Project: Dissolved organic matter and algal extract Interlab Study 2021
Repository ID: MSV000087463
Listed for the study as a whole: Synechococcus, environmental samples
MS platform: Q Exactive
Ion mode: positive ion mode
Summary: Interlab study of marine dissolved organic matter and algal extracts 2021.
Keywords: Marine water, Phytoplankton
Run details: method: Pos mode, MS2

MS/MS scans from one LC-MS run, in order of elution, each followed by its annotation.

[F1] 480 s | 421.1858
strong (>30%): 83.0499 [C5H7O+] 95.0495 [C6H7O+] 95.0861 [C7H11+] 107.0859 [C8H11+] 109.0653 [C7H9O+] 119.0858 [C9H11+] 159.1167 [C12H15+] 269.1179 [C17H17O3+ loss of C5H12O5] 343.1547 [C20H23O5+ loss of C2H6O3] 421.1857 [C22H29O8+ precursor]
Which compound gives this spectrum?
C22H29O8+; most likely C22H28O8 as [M+H]+. No structure assigned. Estimated probability 0.83.

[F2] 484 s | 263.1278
strong (>30%): 119.0859 [C9H11+ loss of C6H8O4] 155.0703 [C8H11O3+ loss of C7H8O] 161.0962 [C11H13O+ loss of C4H6O3] 175.1118 [C12H15O+ loss of C3H4O3] 203.1065 [C13H15O2+ loss of C2H4O2] 217.1223 [C14H17O2+ loss of CH2O2] 245.1170 [C15H17O3+ loss of H2O] 263.1282 [C15H19O4+ precursor]
medium (5-30%): 189.0909 [C12H13O2+ loss of C3H6O2] 203.0700 [C12H11O3+ loss of C3H8O]
Annotation?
Composition C15H19O4+; not identified further. Another ion of the same compound would help confirm this. Estimated probability 0.97.

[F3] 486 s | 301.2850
strong (>30%): 240.2320 [C15H30NO+ loss of C2H7NO]
medium (5-30%): 59.0501 [C3H7O+] 185.0809 241.2355 301.2848 [C17H37N2O2+ precursor]
weak (<5%): 81.0342 [C5H5O+] 95.0861 109.0288 139.0753 241.1230
Best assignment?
C17H37N2O2+; most likely C17H36N2O2 as [M+H]+. No structure assigned. Estimated probability 0.93.
Chance of each structure for C17H36N2O2 [M+H]+: lauramidopropyl dimethylamine oxide, CCCCCCCCCCCC(=O)NCCC[N+](C)(C)[O-] (0.26); other (0.74)

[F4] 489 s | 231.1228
strong (>30%): 139.0754 [C8H11O2+ loss of C3H8O3] 167.0704 [C9H11O3+ loss of C2H8O2]
medium (5-30%): 93.0705 [C7H9+ loss of C4H10O5] 111.0808 [C7H11O+ loss of C4H8O4] 121.0651 [C8H9O+ loss of C3H10O4] 143.0857 157.1011 171.0803 171.1166 185.1323
What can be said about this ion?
C11H19O5+; most likely C11H18O5 as [M+H]+. No structure assigned. Estimated probability 0.93.
Chance of each structure for C11H18O5 [M+H]+: dimethyl 4-oxononanedioate, COC(=O)CCCCC(=O)CCC(=O)OC (0.17); other (0.83)

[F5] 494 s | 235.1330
strong (>30%): 119.0859 [C9H11+ loss of C5H8O3] 133.1013 147.1169 [C11H15+ loss of C3H4O3] 161.0962 [C11H13O+ loss of C3H6O2] 175.0754 175.1117 [C12H15O+ loss of C2H4O2] 189.1274 [C13H17O+ loss of CH2O2] 193.1223 217.1220 [C14H17O2+ loss of H2O] 235.1313 [C14H19O3+ precursor]
What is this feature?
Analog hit: Dihydroartemisinin | CC1CCC2C(C)C(O)OC3OC4(C)CCC1C32OO4 | [M+H-2H2O]+ | delta -14.0157 | -CH2. That gives C14H19O3+. Treat the relationship as a lead only.

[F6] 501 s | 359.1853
strong (>30%): 59.0501 [C3H7O+] 109.0289 [C6H5O2+] 226.2165
medium (5-30%): 81.0342 [C5H5O+] 83.0499 [C5H7O+] 87.0448 [C4H7O2+] 111.0445 [C6H7O2+] 125.0235 [C6H5O3+] 127.0392 [C6H7O3+] 167.0705 [C9H11O3+ loss of C12H16O2]
Best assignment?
Composition C21H27O5+; not identified further. Estimated probability 1.00.

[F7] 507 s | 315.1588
strong (>30%): 69.0706 [C5H9+] 81.0707 [C6H9+] 95.0861 [C7H11+] 107.0860 [C8H11+] 109.0651 [C7H9O+] 157.1011 [C12H13+ loss of C7H10O4] 255.1395 [C17H19O2+ loss of C2H4O2] 269.1535 [C18H21O2+ loss of CH2O2] 297.1483 [C19H21O3+ loss of H2O] 315.1593 [C19H23O4+ precursor]
What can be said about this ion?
Composition C19H23O4+; not identified further. Estimated probability 1.00.

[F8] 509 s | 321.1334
strong (>30%): 217.0495 [C12H9O4+ loss of C5H12O2] 289.1074 [C16H17O5+ loss of CH4O] 321.1339 [C17H21O6+ precursor]
medium (5-30%): 173.0962 [C12H13O+ loss of C5H8O5] 201.0911 [C13H13O2+ loss of C4H8O4] 243.1380 [C16H19O2+ loss of CH2O4] 261.1111 261.1478 290.1040 303.1592
What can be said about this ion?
C17H21O6+; most likely C17H20O6 as [M+H]+. No structure assigned. Estimated probability 0.93.
